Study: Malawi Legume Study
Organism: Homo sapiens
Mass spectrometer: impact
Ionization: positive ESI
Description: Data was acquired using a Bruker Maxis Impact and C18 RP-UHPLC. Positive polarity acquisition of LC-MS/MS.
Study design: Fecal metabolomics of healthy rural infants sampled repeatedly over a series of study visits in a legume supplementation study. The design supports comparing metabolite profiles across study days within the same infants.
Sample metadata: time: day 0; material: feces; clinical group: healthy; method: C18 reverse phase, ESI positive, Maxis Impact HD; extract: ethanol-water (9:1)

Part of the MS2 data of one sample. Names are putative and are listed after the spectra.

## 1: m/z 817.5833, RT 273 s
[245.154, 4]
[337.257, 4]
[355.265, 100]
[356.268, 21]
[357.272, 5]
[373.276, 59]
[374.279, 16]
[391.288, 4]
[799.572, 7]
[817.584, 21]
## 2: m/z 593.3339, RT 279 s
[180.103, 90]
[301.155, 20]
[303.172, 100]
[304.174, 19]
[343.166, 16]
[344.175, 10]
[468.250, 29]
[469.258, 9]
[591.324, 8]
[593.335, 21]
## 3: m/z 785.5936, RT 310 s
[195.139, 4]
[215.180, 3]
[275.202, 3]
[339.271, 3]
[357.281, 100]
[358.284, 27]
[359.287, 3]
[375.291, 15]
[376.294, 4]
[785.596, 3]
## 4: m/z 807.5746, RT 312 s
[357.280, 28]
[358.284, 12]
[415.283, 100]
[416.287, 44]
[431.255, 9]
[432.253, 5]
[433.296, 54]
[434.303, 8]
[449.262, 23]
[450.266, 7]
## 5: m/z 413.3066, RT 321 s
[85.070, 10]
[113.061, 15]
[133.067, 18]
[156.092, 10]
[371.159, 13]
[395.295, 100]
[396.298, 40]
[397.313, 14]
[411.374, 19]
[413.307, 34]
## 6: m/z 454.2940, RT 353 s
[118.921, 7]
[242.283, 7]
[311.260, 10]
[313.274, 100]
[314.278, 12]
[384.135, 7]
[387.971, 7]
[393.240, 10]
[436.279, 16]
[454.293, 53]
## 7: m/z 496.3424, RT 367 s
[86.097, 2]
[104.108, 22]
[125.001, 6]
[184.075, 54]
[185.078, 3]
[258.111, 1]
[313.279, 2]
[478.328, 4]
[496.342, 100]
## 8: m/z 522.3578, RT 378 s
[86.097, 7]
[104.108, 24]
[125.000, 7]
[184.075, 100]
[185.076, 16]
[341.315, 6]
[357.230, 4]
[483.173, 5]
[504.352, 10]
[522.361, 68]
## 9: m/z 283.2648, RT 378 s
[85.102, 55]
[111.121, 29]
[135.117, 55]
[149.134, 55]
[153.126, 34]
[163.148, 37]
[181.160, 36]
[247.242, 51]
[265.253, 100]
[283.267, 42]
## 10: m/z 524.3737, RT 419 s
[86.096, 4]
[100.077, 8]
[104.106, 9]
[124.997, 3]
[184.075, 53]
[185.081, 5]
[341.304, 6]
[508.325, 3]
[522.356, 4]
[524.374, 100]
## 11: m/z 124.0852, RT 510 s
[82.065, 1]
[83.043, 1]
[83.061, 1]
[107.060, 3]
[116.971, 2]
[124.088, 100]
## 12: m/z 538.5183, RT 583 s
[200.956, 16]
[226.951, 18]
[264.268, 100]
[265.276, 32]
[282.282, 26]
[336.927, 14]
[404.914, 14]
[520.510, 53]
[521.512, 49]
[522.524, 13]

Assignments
1 (817.5833): The ion is C48H81O10+. Class: Steroids and steroid derivatives.
Possible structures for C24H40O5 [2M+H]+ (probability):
  cholic acid, CC(CCC(=O)O)C1CCC2C3C(O)CC4CC(O)CCC4(C)C3CC(O)C12C (0.30)
  none of these (0.70)
Peaks:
  817.584 precursor
  799.572 C48H79O9+ (H2O lost)
  373.276 C24H37O3+
  355.265 C24H35O2+
  337.257 C17H37O6+
  245.154 C16H21O2+
2 (593.3339): C33H45N4O6+; most likely C33H44N4O6 as [M+H]+. No structure assigned.
Possible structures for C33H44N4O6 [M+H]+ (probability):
  Urobilinogen, CCC1=C(C)C(Cc2[nH]c(Cc3[nH]c(CC4NC(=O)C(C)=C4CC)c(C)c3CCC(=O)O)c(CCC(=O)O)c2C)NC1=O (0.47)
  CCC1=C(C)C(Cc2[nH]c(Cc3[nH]c(CC4NC(=O)C(CC)=C4C)c(C)c3CCC(=O)O)c(CCC(=O)O)c2C)NC1=O (0.14)
  none of these (0.39)
Peaks:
  593.335 precursor
  469.258 C28H37O6+ (C5H8N4 lost)
  468.250 C26H34N3O5+ (C7H11NO lost)
  344.175 C22H22N3O+
  343.166 C19H23N2O4+
  301.155 C17H21N2O3+
  180.103 C10H14NO2+
3 (785.5936): The ion is C48H81O8+.
Peaks:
  785.596 precursor
  375.291 C24H39O3+
  357.281 C24H37O2+
4 (807.5746): The ion is C48H80NaO8+. Class: Steroids and steroid derivatives.
Peaks:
  431.255 C27H36NaO3+
  357.280 C24H37O2+
5 (413.3066): The ion is C27H41O3+.
Possible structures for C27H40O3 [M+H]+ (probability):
  Delta(1),Delta(7)-dafachronic acid, CC(CCCC(C)C1CCC2C3=CCC4CC(=O)C=CC4(C)C3CCC21C)C(=O)O (0.15)
  none of these (0.85)
Peaks:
  413.307 precursor
  395.295 C27H39O2+ (H2O lost)
  113.061 C6H9O2+
6 (454.2940): Lipid: LPE 16:0 (C21H44NO7P, [M+H]+).
Peaks:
  454.293 precursor
  393.240 C19H38O6P+ (C2H7NO lost)
  313.274 C19H37O3+ (C2H8NO4P lost)
  311.260 C19H35O3+ (C2H10NO4P lost)
  242.283 C16H36N+
7 (496.3424): LPC 16:0, C24H50NO7P, [M+H]+; lysophosphatidylcholine by its class-specific fragments. Branching and the place of the chain on the backbone are not determined.
Peaks:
  496.342 precursor
  478.328 C24H49NO6P+ (H2O lost)
  125.001 C2H6O4P+
  104.108 C5H14NO+
  86.097 C5H12N+
8 (522.3578): LPC 18:1, C26H52NO7P, [M+H]+; lysophosphatidylcholine by its class-specific fragments.
Peaks:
  184.075 C12H10NO+
  125.000 C2H6O4P+
  86.097 C5H12N+
9 (283.2648): The ion is C18H35O2+.
Peaks:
  283.267 precursor
  265.253 C18H33O+ (H2O lost)
  247.242 C18H31+ (2 H2O lost)
  181.160 C12H21O+ (C6H14O lost)
  149.134 C11H17+ (C7H18O2 lost)
  135.117 C10H15+ (C8H20O2 lost)
  85.102 C6H13+ (C12H22O2 lost)
10 (524.3737): Level 3: LPC 18:0 | C26H54NO7P | [M+H]+.
Peaks:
  524.374 precursor
  341.304 C21H41O3+ (C5H14NO4P lost)
  104.106 C5H14NO+
  100.077 C5H10NO+
  86.096 C5H12N+
11 (124.0852): The ion is C6H10N3+.
Peaks:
  124.088 precursor
  107.060 C6H7N2+ (NH3 lost)
  83.061 C4H7N2+ (C2H3N lost)
  82.065 C5H8N+ (CH2N2 lost)
12 (538.5183): Cer 18:1;O2/16:0, C34H67NO3, [M+H]+; ceramide by its class-specific fragments.
Peaks:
  520.510 C34H66NO2+ (H2O lost)
  264.268 C18H34N+
